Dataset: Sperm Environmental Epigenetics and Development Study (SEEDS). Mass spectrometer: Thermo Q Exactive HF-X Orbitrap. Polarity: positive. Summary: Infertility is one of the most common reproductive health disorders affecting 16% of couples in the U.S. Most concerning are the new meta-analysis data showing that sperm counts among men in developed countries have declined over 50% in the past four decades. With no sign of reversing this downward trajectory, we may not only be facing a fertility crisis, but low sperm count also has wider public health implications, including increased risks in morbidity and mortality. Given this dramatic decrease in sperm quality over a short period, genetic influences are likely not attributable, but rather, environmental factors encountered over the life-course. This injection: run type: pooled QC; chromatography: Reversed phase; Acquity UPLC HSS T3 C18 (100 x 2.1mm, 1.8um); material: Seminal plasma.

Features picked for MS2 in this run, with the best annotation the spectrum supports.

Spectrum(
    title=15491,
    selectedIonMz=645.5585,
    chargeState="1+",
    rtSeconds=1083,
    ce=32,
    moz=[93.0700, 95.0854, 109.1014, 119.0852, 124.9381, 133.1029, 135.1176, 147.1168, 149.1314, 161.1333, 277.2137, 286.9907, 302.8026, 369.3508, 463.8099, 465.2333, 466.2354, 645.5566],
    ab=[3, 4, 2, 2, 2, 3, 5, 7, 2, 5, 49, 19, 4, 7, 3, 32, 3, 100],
    assignment=["C7H9+", "C7H11+", "C8H13+", "C9H11+", "", "", "C10H15+", "C11H15+", "", "C12H17+", "C16H30NaO2+", "", "", "", "", "", "", "precursor"]
)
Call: Lipid CE 16:1 (C43H74O2, [M+Na]+); chains and positions are not fixed. Estimated probability 0.94.

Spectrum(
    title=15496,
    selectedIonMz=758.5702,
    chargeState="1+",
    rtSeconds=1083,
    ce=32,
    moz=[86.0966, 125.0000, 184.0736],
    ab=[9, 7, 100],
    assignment=["C5H12N+", "C2H6O4P+", "C5H15NO4P+"]
)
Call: Lipid PC 34:2 (C42H80NO8P, [M+H]+); chains and positions are not fixed. Estimated probability 0.98.

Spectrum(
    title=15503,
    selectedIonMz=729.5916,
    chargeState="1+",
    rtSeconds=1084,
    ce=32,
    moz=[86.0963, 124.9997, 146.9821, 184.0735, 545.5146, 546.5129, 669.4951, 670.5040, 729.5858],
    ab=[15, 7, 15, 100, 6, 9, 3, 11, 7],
    assignment=["C5H12N+", "C2H6O4P+", "", "C5H15NO4P+", "", "", "", "", "precursor"]
)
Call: Lipid SM 36:2;O2 (C41H81N2O6P, [M+H]+); chains and positions are not fixed. Estimated probability 0.92.

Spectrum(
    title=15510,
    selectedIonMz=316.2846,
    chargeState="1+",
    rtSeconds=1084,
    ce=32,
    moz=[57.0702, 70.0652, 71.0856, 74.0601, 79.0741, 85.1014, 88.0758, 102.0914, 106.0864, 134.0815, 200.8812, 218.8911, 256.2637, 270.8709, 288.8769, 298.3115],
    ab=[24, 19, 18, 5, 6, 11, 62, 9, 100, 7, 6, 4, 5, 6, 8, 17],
    assignment=["C4H9+", "C4H8N+", "C5H11+", "C3H8NO+", "", "C6H13+", "C4H10NO+", "C5H12NO+", "C4H12NO2+", "C5H12NO3+", "", "", "C16H34NO+ loss of C2H4O2", "", "", ""]
)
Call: The ion is C18H38NO3+. Estimated probability 1.00.
Candidates for C18H37NO3 [M+H]+, with the chance of each: 0.25 N,N-bis(2-hydroxyethyl)tetradecanamide, CCCCCCCCCCCCCC(=O)N(CCO)CCO | 0.75 something else

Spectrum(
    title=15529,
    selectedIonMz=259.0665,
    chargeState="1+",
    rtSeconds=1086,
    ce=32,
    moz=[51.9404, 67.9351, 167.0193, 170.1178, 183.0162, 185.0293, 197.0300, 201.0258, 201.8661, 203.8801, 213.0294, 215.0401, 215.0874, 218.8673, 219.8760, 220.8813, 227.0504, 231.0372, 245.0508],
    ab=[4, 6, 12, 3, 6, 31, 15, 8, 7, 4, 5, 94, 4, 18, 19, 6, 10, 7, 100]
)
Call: Unassigned.

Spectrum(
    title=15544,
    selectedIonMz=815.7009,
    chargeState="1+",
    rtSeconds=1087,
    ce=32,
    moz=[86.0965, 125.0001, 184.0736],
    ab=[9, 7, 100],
    assignment=["C5H12N+", "C2H6O4P+", "C5H15NO4P+"]
)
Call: [M+H]+ of SM 42:1;O2, C47H95N2O6P (rule-based lipid annotation).

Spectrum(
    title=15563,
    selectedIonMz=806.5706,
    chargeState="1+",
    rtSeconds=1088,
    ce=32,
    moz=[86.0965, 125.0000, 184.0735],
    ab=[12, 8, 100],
    assignment=["C5H12N+", "C2H6O4P+", "C5H15NO4P+"]
)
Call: Lipid PC 38:6 (C46H80NO8P, [M+H]+); chains and positions are not fixed. Estimated probability 0.98.

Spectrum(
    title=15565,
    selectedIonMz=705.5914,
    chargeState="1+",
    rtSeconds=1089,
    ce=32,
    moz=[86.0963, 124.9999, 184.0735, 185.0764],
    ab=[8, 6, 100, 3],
    assignment=["C5H12N+", "C2H6O4P+", "C5H15NO4P+", ""]
)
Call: Level 3: SM 34:0;O2 | C39H81N2O6P | [M+H]+. Sum composition; the individual chains are not resolved.

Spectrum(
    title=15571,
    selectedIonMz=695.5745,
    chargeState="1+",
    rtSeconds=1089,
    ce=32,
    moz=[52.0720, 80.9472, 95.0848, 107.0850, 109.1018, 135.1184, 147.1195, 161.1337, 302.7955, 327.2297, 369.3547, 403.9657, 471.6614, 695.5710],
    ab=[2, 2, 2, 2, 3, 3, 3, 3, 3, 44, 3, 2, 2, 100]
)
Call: No confident match or formula.

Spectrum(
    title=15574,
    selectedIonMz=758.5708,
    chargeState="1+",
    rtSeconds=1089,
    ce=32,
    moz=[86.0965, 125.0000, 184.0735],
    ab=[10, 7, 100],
    assignment=["C5H12N+", "C2H6O4P+", "C5H15NO4P+"]
)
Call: Level 3: PC 34:2 | C42H80NO8P | [M+H]+.

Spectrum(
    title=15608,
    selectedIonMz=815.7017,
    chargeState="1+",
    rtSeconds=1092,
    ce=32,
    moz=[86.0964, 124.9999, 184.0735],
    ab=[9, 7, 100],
    assignment=["C5H12N+", "C2H6O4P+", "C5H15NO4P+"]
)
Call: Level 3: SM 42:1;O2 | C47H95N2O6P | [M+H]+.

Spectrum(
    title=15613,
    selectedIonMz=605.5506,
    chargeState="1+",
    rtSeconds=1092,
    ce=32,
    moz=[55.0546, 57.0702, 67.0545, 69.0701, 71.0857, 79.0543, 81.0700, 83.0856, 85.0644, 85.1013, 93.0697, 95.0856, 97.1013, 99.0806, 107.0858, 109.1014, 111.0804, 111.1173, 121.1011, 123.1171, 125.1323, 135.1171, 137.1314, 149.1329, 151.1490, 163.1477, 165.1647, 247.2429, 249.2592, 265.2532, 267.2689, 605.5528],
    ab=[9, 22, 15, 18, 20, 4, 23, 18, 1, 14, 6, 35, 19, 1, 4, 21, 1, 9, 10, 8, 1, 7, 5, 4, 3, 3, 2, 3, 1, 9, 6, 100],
    assignment=["C4H7+", "C4H9+", "C5H7+", "C5H9+", "C5H11+", "C6H7+", "C6H9+", "C6H11+", "", "C6H13+", "C7H9+", "C7H11+", "C7H13+", "", "C8H11+", "C8H13+", "", "C8H15+", "C9H13+", "C9H15+", "", "C10H15+", "", "C11H17+", "C11H19+", "C12H19+", "C12H21+", "C18H31+", "", "C18H33O+", "C18H35O+", "precursor"]
)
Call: The ion is C39H73O4+. Estimated probability 1.00.

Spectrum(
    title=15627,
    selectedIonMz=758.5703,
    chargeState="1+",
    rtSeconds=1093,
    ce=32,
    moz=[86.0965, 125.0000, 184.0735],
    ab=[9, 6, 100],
    assignment=["C5H12N+", "C2H6O4P+", "C5H15NO4P+"]
)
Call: Lipid PC 34:2 (C42H80NO8P, [M+H]+); chains and positions are not fixed. Estimated probability 0.98.

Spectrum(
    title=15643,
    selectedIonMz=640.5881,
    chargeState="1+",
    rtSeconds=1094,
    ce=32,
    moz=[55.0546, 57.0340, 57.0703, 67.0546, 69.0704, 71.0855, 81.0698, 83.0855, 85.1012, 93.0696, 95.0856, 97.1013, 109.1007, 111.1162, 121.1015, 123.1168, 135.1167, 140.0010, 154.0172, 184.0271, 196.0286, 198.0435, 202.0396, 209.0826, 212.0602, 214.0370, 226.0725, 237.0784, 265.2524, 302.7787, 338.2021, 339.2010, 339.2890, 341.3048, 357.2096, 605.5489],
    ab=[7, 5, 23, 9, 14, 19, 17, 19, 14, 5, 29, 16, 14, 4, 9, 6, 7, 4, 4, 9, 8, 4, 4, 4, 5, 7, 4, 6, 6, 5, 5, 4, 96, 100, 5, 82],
    assignment=["C4H7+", "C3H5O+", "C4H9+", "C5H7+", "C5H9+", "C5H11+", "C6H9+", "C6H11+", "C6H13+", "C7H9+", "C7H11+", "C7H13+", "C8H13+", "", "C9H13+", "C9H15+", "C10H15+", "", "", "", "", "", "", "", "", "", "", "", "C18H33O+", "", "", "", "C21H39O3+", "C21H41O3+", "", "C39H73O4+ loss of H2O + NH3"]
)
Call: DG 18:0_18:1, C39H74O5, [M+NH4]+; diacylglycerol by its class-specific fragments.

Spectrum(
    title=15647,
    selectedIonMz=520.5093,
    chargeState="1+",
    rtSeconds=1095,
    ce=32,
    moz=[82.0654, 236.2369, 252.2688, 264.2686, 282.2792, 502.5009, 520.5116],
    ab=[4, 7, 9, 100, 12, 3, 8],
    assignment=["", "C16H30N+", "C17H34N+", "C18H34N+", "C18H36NO+", "", "precursor"]
)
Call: Lipid: Cer 18:1;O2/16:0 (C34H67NO3, [M+H-H2O]+). Double-bond positions are not determined.

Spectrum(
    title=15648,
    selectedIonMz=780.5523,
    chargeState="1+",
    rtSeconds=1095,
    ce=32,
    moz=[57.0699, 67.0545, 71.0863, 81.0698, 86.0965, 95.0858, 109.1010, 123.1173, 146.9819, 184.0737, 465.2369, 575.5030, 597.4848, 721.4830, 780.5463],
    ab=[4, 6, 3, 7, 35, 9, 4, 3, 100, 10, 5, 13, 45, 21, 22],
    assignment=["C4H9+", "C5H7+", "", "C6H9+", "C5H12N+", "C7H11+", "", "", "C2H5NaO4P+", "", "C23H39NaO6P+", "", "", "", "precursor"]
)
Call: C42H80NNaO8P+; most likely C42H80NO8P as [M+Na]+. No structure assigned. Estimated probability 0.98.

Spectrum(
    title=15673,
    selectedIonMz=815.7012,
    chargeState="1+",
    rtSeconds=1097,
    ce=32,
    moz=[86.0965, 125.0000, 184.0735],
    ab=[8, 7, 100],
    assignment=["C5H12N+", "C2H6O4P+", "C5H15NO4P+"]
)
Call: Lipid SM 42:1;O2 (C47H95N2O6P, [M+H]+); chains and positions are not fixed. Estimated probability 0.93.

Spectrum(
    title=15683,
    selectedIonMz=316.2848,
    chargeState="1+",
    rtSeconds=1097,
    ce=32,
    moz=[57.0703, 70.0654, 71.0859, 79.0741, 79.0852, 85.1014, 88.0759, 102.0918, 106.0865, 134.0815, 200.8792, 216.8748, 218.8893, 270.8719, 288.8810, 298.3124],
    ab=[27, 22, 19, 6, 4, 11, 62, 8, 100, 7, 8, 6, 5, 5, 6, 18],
    assignment=["C4H9+", "C4H8N+", "C5H11+", "", "", "C6H13+", "C4H10NO+", "C5H12NO+", "C4H12NO2+", "C5H12NO3+", "", "", "", "", "", ""]
)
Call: The ion is C18H38NO3+. Estimated probability 1.00.
Candidates for C18H37NO3 [M+H]+, with the chance of each: 0.25 N,N-bis(2-hydroxyethyl)tetradecanamide, CCCCCCCCCCCCCC(=O)N(CCO)CCO | 0.75 something else
